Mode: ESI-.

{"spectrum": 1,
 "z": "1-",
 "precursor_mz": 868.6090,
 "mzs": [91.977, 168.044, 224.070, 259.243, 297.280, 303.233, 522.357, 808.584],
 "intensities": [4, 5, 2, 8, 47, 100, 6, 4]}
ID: Lipid: PC 19:0_20:4 (C47H86NO8P, [M+HCOO]-). RT 12.0 min. CE 27.5.
Annotated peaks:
808.584 = C46H83NO8P-
522.357 = C26H53NO7P-
303.233 = C20H31O2-
297.280 = C19H37O2-
259.243 = C19H31-
168.044 = C4H11NO4P-

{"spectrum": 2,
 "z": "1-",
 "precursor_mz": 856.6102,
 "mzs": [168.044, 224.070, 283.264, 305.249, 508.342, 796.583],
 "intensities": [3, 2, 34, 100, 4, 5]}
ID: [M+HCOO]- of PC 18:0_20:3, C46H86NO8P (rule-based lipid annotation). RT 12.1 min. CE 27.5.
Annotated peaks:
796.583 = C45H83NO8P-
508.342 = C25H51NO7P-
305.249 = C20H33O2-
283.264 = C18H35O2-

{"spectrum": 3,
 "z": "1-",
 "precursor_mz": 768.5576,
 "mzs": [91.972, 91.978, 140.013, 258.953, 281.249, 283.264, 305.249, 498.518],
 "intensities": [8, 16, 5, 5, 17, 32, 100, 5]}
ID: PE 18:0_20:3, C43H80NO8P, [M-H]-; phosphatidylethanolamine by its class-specific fragments. RT 12.1 min. CE 27.5.
Annotated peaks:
305.249 = C20H33O2-
283.264 = C18H35O2-
281.249 = C18H33O2-
140.013 = C2H7NO4P-

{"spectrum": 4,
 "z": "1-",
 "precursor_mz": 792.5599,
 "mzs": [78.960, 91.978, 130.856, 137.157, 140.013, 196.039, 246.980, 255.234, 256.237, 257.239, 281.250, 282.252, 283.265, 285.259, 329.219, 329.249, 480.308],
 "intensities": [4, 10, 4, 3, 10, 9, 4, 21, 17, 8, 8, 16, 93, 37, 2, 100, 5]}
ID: C45H79NO8P-; most likely C45H80NO8P as [M-H]-. No structure assigned. Class: Glycerophospholipids. RT 12.2 min. CE 27.5.
Annotated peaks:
480.308 = C23H47NO7P-
329.249 = C22H33O2-
285.259 = C21H33-
283.265 = C18H35O2-
281.250 = C18H33O2-
255.234 = C16H31O2-
196.039 = C5H11NO5P-
140.013 = C2H7NO4P-
78.960 = O3P-

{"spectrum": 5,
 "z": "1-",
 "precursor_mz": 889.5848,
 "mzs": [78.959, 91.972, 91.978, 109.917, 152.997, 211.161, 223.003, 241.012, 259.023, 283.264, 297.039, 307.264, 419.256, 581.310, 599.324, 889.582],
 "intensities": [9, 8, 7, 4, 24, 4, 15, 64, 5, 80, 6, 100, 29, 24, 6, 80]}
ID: phosphatidylinositol; PI 18:0_20:2; C47H87O13P; [M-H]-. RT 12.2 min. CE 27.5.
Annotated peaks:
889.582 = C47H86O13P- precursor
599.324 = C27H52O12P-
581.310 = C27H50O11P-
419.256 = C21H40O6P-
307.264 = C20H35O2-
297.039 = C9H14O9P-
283.264 = C18H35O2-
241.012 = C6H10O8P-
152.997 = C3H6O5P-
78.959 = O3P-

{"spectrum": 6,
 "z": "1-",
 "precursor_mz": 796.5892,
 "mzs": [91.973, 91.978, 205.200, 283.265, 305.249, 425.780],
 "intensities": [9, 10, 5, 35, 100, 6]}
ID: C45H83NO8P-; most likely C45H84NO8P as [M-H]-. No structure assigned. Class: Glycerophospholipids. RT 12.2 min. CE 27.5.
Annotated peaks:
305.249 = C20H33O2-
283.265 = C18H35O2-
Candidates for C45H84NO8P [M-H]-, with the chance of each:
CCCCCCCCC=CCC=CCC=CCCCC(=O)OC(COC(=O)CCCCCCCCCCCCCCCCC)COP(=O)(O)OCCN(C)C: 22%
CCCCCCCCC=CCC=CCC=CCCCC(=O)OCC(COP(=O)(O)OCCN(C)C)OC(=O)CCCCCCCCCCCCCCCCC: 6%
none of these: 72%

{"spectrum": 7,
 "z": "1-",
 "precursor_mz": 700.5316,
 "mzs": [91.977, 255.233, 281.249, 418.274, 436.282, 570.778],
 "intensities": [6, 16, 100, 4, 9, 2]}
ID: C39H75NO7P-; most likely C39H76NO7P as [M-H]-. No structure assigned. Class: Glycerophospholipids. RT 12.2 min. CE 27.5.
Annotated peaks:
436.282 = C21H43NO6P-
418.274 = C21H41NO5P-
281.249 = C18H33O2-
255.233 = C16H31O2-

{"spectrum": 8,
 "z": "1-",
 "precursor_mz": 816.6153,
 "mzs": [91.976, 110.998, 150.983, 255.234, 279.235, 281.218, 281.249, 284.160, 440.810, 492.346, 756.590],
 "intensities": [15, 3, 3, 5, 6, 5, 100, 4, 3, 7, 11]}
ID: C45H87NO9P-; most likely C44H86NO7P as [M+HCOO]-. No structure assigned. Class: Glycerophospholipids. RT 12.2 min. CE 27.5.
Annotated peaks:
756.590 = C43H83NO7P-
492.346 = C25H51NO6P-
281.249 = C18H33O2-
279.235 = C18H31O2-
255.234 = C16H31O2-

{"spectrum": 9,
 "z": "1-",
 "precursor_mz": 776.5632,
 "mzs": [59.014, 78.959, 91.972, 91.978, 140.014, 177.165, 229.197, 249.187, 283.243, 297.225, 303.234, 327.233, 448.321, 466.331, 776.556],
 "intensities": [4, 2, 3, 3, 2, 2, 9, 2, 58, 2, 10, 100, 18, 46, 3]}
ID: The ion is C45H79NO7P-. Class: Glycerophospholipids. RT 12.3 min. CE 27.5.
Annotated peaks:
776.556 = C45H79NO7P- precursor
448.321 = C23H47NO5P-
303.234 = C20H31O2-
283.243 = C21H31-
229.197 = C17H25-
59.014 = C2H3O2-

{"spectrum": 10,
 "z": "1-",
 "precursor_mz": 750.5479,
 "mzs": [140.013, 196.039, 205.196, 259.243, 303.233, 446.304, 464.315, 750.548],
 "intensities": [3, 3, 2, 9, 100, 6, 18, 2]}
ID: C43H77NO7P-; most likely C43H78NO7P as [M-H]-. No structure assigned. Class: Glycerophospholipids. RT 12.4 min. CE 27.5.
Annotated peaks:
750.548 = C43H77NO7P- precursor
464.315 = C23H47NO6P-
446.304 = C23H45NO5P-
303.233 = C20H31O2-
259.243 = C19H31-

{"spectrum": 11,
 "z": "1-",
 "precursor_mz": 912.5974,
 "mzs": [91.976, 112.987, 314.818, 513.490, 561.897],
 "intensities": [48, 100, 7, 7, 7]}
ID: The ion is C47H88NNaO12P-. This ion alone may not settle the call. RT 12.4 min. CE 27.5.
Annotated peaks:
513.490 = C32H65O4-

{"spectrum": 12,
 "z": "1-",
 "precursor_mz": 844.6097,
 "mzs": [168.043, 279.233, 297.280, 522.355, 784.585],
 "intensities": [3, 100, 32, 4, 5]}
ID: [M+HCOO]- of PC 18:2_19:0, C45H86NO8P (rule-based lipid annotation). RT 12.6 min. CE 27.5.
Annotated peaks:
784.585 = C44H83NO8P-
297.280 = C19H37O2-
279.233 = C18H31O2-

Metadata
MS platform: Thermo Q Exactive Orbitrap
Study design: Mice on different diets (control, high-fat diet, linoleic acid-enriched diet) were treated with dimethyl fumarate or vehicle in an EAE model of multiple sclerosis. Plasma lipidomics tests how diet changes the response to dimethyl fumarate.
Run type: pooled QC
Sample: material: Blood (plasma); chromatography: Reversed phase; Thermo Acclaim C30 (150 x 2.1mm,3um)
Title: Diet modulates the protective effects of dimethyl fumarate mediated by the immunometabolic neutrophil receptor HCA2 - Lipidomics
